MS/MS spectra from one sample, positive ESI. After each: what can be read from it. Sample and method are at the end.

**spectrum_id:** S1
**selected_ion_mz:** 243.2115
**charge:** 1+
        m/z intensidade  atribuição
   243.2108         100 C18H27+ (precursor)
   187.1483          15 C14H19+ loss of C4H8
   173.1326          13 C13H17+ loss of C5H10
   119.0856          10    C9H11+
   133.1013           9   C10H13+
   121.1013           8    C9H13+
   135.1169           8   C10H15+
   109.1013           7    C8H13+
   147.1169           6 C11H15+ loss of C7H12
   161.1326           6 C12H17+ loss of C6H10
    95.0856           6    C7H11+
   107.0856           6    C8H11+
   159.1169           5 C12H15+ loss of C6H12
   123.1169           5    C9H15+
    81.0700           4     C6H9+
   201.1639           4 C15H21+ loss of C3H6
   145.1012           3 C11H13+ loss of C7H14
    83.0856           3    C6H11+
Interpretation: The ion is C18H27+. May be an in-source fragment. (p = 1.00). tR 6.2 min.

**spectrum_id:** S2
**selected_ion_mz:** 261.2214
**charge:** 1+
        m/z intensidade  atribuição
   261.2214         100 C18H29O+ (precursor)
   243.2108          64 C18H27+ loss of H2O
   121.1012          20    C9H13+
   135.1169          19   C10H15+
   163.1481          18 C12H19+ loss of C6H10O
    95.0856          14    C7H11+
    81.0699          14     C6H9+
   149.1325          13   C11H17+
   107.0856          13    C8H11+
    93.0699          13     C7H9+
   173.1326          13 C13H17+ loss of C5H12O
   161.1325          12   C12H17+
   145.1012          11   C11H13+
   147.1169          11   C11H15+
   187.1483          11 C14H19+ loss of C4H10O
   131.0856          11   C10H11+
   159.1169          10   C12H15+
   133.1013          10   C10H13+
Interpretation: The ion is C18H29O+. May be an in-source fragment. (p = 1.00). tR 6.3 min.

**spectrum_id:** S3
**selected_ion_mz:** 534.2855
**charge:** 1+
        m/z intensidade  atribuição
   269.1902         100  C19H25O+
   243.2109          77   C18H27+
   137.1326          70   C10H17+
    95.0856          31    C7H11+
   534.2861          30 C32H40NO6+ (precursor)
   119.0856          30    C9H11+
   187.1483          30   C14H19+
   133.1013          28   C10H13+
   123.1169          24    C9H15+
   109.1013          23    C8H13+
   173.1326          22   C13H17+
    81.0700          21     C6H9+
   516.2751          17 C32H38NO5+ loss of H2O
   121.1012          15    C9H13+
   161.1325          14   C12H17+
   244.2162          13
   107.0492          12    C7H7O+
   107.0856          12    C8H11+
Interpretation: The ion is C32H40NO6+. (p = 0.94). tR 6.2 min.

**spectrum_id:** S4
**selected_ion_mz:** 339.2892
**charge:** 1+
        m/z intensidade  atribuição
   339.2892         100 C21H39O3+ (precursor)
    69.0700          31     C5H9+
    83.0855          27    C6H11+
    95.0855          25    C7H11+
    81.0699          23     C6H9+
    97.1012          20    C7H13+
   121.1012          15    C9H13+
   109.1012          14    C8H13+
    67.0544          13     C5H7+
    57.0338          13    C3H5O+
    55.0546          13     C4H7+
   135.1169          12   C10H15+
    57.0702          12     C4H9+
   265.2527           9 C18H33O+ loss of C3H6O2
    71.0856           9    C5H11+
   107.0856           8    C8H11+
    93.0699           8     C7H9+
   149.1324           7   C11H17+
Interpretation: The ion is C21H39O3+. Likely class: Glycerolipids. (p = 1.00). tR 6.4 min.

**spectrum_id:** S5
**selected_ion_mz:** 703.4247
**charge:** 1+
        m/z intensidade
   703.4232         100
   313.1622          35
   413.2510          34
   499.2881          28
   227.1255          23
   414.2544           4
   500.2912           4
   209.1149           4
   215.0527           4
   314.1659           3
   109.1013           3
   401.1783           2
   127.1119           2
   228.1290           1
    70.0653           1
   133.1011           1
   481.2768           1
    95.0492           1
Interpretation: No confident match or formula. tR 6.3 min.

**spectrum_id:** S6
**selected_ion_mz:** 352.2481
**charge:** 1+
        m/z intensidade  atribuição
   352.2483         100 C20H34NO4+ (precursor)
   292.2272          36 C18H30NO2+ loss of C2H4O2
   293.2096          33
   310.2376          23 C18H32NO3+ loss of C2H2O
   179.1431          22  C12H19O+
    81.0700          21     C6H9+
   154.1227          19  C9H16NO+
   277.2164          18 C18H29O2+ loss of C2H5NO2
    93.0699          17     C7H9+
    95.0856          16    C7H11+
   107.0856          16    C8H11+
    71.0856          16    C5H11+
   151.1119          15  C10H15O+
   135.1169          15   C10H15+
    67.0544          14     C5H7+
   140.1435          13   C9H18N+
   121.1012          13    C9H13+
    99.0805          12   C6H11O+
Interpretation: The ion is C20H34NO4+. (p = 0.99). tR 6.3 min.

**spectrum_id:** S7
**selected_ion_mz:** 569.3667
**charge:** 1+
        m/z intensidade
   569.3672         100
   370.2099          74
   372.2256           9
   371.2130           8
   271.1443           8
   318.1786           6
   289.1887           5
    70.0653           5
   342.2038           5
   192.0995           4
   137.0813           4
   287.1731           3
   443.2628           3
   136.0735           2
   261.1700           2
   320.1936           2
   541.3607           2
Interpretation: Not annotated. tR 6.3 min.

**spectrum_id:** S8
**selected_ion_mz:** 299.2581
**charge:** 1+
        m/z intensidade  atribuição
    81.0700         100     C6H9+
    71.0856          98    C5H11+
    95.0856          89    C7H11+
    57.0702          76     C4H9+
    83.0856          73    C6H11+
    97.1012          72    C7H13+
    69.0700          59     C5H9+
   155.1431          58  C10H19O+
   141.1275          52   C9H17O+
   109.1012          52    C8H13+
   282.2792          47
   245.2264          47 C18H29+ loss of 3 H2O
   299.2583          44 C18H35O3+ (precursor)
   263.2371          43 C18H31O+ loss of 2 H2O
   111.1169          38    C8H15+
    67.0544          37     C5H7+
   123.1169          36    C9H15+
    85.1012          32    C6H13+
Interpretation: Likely formula C18H34O3 ([M+H]+, ion C18H35O3+). (p = 0.84). tR 6.2 min.
Chance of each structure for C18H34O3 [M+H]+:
- 9-Oxooctadecanoic acid, CCCCCCCCCC(=O)CCCCCCCC(=O)O (46%)
- 10-Oxooctadecanoic acid, CCCCCCCCC(=O)CCCCCCCCC(=O)O (5%)
- FA 18:1+1O, CCCCCCCCC1OC1CCCCCCCC(=O)O (4%)
- something else (45%)

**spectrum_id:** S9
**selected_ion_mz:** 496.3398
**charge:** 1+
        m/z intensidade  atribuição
   184.0735         100 C5H15NO4P+
   104.1071          45  C5H14NO+
    95.0492          25    C6H7O+
   496.3406          16 C24H51NO7P+ (precursor)
    86.0965          11   C5H12N+
   249.1123          10 C14H17O4+
    67.0544           5     C5H7+
   124.9999           4  C2H6O4P+
   181.0499           4
    60.0811           3
Interpretation: Level 3: LPC 16:0 | C24H50NO7P | [M+H]+. tR 6.4 min.

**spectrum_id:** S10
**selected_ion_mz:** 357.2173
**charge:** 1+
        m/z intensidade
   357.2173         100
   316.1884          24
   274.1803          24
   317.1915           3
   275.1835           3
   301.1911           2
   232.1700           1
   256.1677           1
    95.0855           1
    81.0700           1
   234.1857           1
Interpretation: Unassigned. tR 6.3 min.

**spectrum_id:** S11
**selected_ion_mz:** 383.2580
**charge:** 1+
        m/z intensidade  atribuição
    69.0701         100     C5H9+
   383.2583          31 C25H35O3+ (precursor)
   365.2479          13 C25H33O2+ loss of H2O
    97.0649           9    C6H9O+
   145.1012           8   C11H13+
    95.0856           8    C7H11+
   269.1903           7  C19H25O+
   107.0856           6    C8H11+
    81.0700           6     C6H9+
   173.0964           6  C12H13O+
   251.1794           5   C19H23+
   347.2373           5 C25H31O+ loss of 2 H2O
   155.0857           5   C12H11+
   109.1013           5    C8H13+
   133.1013           5   C10H13+
   159.1169           4   C12H15+
   121.1013           4    C9H13+
   147.1170           4   C11H15+
Interpretation: The ion is C25H35O3+. (p = 1.00). tR 6.2 min.

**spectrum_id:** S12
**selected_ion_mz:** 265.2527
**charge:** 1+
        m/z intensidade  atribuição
   265.2528         100 C18H33O+ (precursor)
    70.0653          58
    96.0444          58
    95.0856          43    C7H11+
   121.1013          43    C9H13+
    69.0700          37     C5H9+
   135.1169          37   C10H15+
    81.0700          35     C6H9+
   247.2422          34 C18H31+ loss of H2O
    83.0856          33    C6H11+
    97.1013          31    C7H13+
   109.1013          24    C8H13+
    71.0856          23    C5H11+
    57.0702          22     C4H9+
    67.0544          20     C5H7+
   149.1326          17   C11H17+
   111.1169          14    C8H15+
    93.0700          14     C7H9+
Interpretation: Precursor ion composition C18H33O+; no structure assigned. tR 6.4 min.

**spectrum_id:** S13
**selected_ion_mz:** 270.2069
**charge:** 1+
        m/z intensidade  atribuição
    70.0652         100    C4H8N+
   126.0914          20  C7H12NO+
   252.1961           6 C15H26NO2+ loss of H2O
    71.0685           5
   127.1118           5   C8H15O+
   270.2081           5 C15H28NO3+ (precursor)
    88.0757           4  C4H10NO+
   214.0736           4
    57.0702           3
Interpretation: Likely formula C15H27NO3 ([M+H]+, ion C15H28NO3+). (p = 0.87). tR 6.4 min.

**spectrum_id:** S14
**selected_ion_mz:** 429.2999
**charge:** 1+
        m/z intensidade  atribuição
   429.2993         100 C27H41O4+ (precursor)
    97.0649          64    C6H9O+
   269.1902          60  C19H25O+
   109.0649          25    C7H9O+
   353.2476          23 C24H33O2+ loss of C3H8O2
   173.1326          23   C13H17+
   411.3265          20
   411.2867          11
   393.2774          10
    85.0648           8    C5H9O+
   251.1795           8   C19H23+
   270.1935           8
   113.0598           7   C6H9O2+
   381.2788           7 C26H37O2+ loss of CH4O2
   161.1325           6   C12H17+
   175.1118           5  C12H15O+
    95.0856           5    C7H11+
   145.1013           5   C11H13+
Interpretation: The ion is C27H41O4+. (p = 1.00). tR 6.3 min.

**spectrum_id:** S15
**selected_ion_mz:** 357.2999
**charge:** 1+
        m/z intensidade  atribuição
   265.2528         100 C18H33O+ loss of C3H8O3
   121.1013          89    C9H13+
   247.2421          85   C18H31+
   339.2893          84 C21H39O3+ loss of H2O
   135.1169          76   C10H15+
    95.0856          74    C7H11+
    81.0700          68     C6H9+
    83.0856          61    C6H11+
    69.0700          56     C5H9+
    97.1013          49    C7H13+
   109.1013          48    C8H13+
   149.1326          38   C11H17+
    67.0544          38     C5H7+
    57.0702          33     C4H9+
   107.0856          32    C8H11+
    71.0856          25    C5H11+
    93.0700          24     C7H9+
    97.0649          22    C6H9O+
Interpretation: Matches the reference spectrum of MG 18:1: C21H40O4, ion [M+H]+. tR 6.4 min.

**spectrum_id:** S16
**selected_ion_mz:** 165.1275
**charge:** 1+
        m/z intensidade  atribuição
   165.1275         100 C11H17O+ (precursor)
   147.1169          58 C11H15+ loss of H2O
   107.0856          50 C8H11+ loss of C3H6O
    95.0856          49 C7H11+ loss of C4H6O
   105.0700          33 C8H9+ loss of C3H8O
    81.0700          30 C6H9+ loss of C5H8O
    93.0700          19 C7H9+ loss of C4H8O
   119.0856          14 C9H11+ loss of C2H6O
    96.0444          12
   109.0649          10 C7H9O+ loss of C4H8
   121.1013           9 C9H13+ loss of C2H4O
   123.0805           8 C8H11O+ loss of C3H6
   109.1013           8 C8H13+ loss of C3H4O
   137.1326           8 C10H17+ loss of CO
    67.0544           8 C5H7+ loss of C6H10O
    79.0543           7 C6H7+ loss of C5H10O
    91.0543           7 C7H7+ loss of C4H10O
    83.0492           6 C5H7O+ loss of C6H10
Interpretation: The ion is C11H17O+. (p = 1.00). tR 6.3 min.

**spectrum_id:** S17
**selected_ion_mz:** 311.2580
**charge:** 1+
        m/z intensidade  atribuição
    81.0699         100     C6H9+
    95.0856          87    C7H11+
   293.2116          66
    67.0544          60     C5H7+
   279.2319          51 C18H31O2+ loss of CH4O
   109.1012          47    C8H13+
    69.0700          42     C5H9+
    83.0855          38    C6H11+
   123.1168          29    C9H15+
    99.0805          27   C6H11O+
    85.0648          26    C5H9O+
   311.2579          26 C19H35O3+ (precursor)
   147.1169          25   C11H15+
    55.0546          22     C4H7+
    71.0856          21    C5H11+
   121.1012          19    C9H13+
   107.0856          19    C8H11+
    93.0700          18     C7H9+
Interpretation: The ion is C19H35O3+. (p = 1.00). tR 6.5 min.

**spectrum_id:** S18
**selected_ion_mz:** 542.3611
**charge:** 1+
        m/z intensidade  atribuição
   184.0734         100 C5H15NO4P+
   542.3612          27 C29H53NO6P+ (precursor)
    86.0965          20   C5H12N+
   104.1070          12  C5H14NO+
   124.9999           9  C2H6O4P+
    60.0811           5   C3H10N+
Interpretation: The ion is C29H53NO6P+. (p = 0.99). tR 6.3 min.
Chance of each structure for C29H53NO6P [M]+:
- CCCCCC=CCC=CCC=CCC=CCCCC(=O)OC(CC)COP(=O)(O)OCC[N+](C)(C)C (10%)
- CC(CCC(=O)O)C1CCC2C3CCC4CC(OP(=O)(O)OCC[N+](C)(C)C)CCC4(C)C3CCC12C (4%)
- something else (86%)

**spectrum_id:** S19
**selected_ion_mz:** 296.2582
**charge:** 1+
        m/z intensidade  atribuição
   126.0914         100  C7H12NO+
   254.2116          69 C15H28NO2+ loss of C3H6
    62.0603          61   C2H8NO+
    99.0554          60
   255.2148          27
   181.1224          26 C11H17O2+
    95.0856          18    C7H11+
    81.0700          18     C6H9+
   198.1490          18 C11H20NO2+ loss of C7H14
   125.0962          16   C8H13O+
   127.0949          14
   279.2318          13 C18H31O2+ loss of NH3
    70.0652          13    C4H8N+
    67.0544          12     C5H7+
   296.2587          11 C18H34NO2+ (precursor)
   109.1012          10    C8H13+
   167.1432           8  C11H19O+
    97.1013           8    C7H13+
Interpretation: NAE 16:2, C18H33NO2, [M+H]+; N-acylethanolamine by its class-specific fragments. tR 6.4 min.

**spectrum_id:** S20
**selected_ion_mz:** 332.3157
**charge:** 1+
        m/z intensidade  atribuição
   332.3160         100 C19H42NO3+ (precursor)
    60.0447          46   C2H6NO+
    74.0601          30   C3H8NO+
   284.2949          24 C18H38NO+ loss of CH4O2
    69.0336          17    C4H5O+
   314.3055          12 C19H40NO2+ loss of H2O
   296.2950          10 C19H38NO+ loss of 2 H2O
   173.1326           8
   122.0812           7 C4H12NO3+
    56.0498           6    C3H6N+
    81.0699           6     C6H9+
    75.0634           6
    57.0702           5     C4H9+
    83.0856           5    C6H11+
   123.1169           5    C9H15+
    88.0758           4  C4H10NO+
    71.0856           4    C5H11+
    67.0544           4     C5H7+
Interpretation: The ion is C19H42NO3+. (p = 1.00). tR 6.3 min.

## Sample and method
Source given for the study: Alternaria
Instrument: Q Exactive
Extract: ethyl acetate
Time: 3 weeks
Method: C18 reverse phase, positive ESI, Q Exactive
Material: fungal culture extract
Project: Chemical and Genetic Fungal Diversity
Accession: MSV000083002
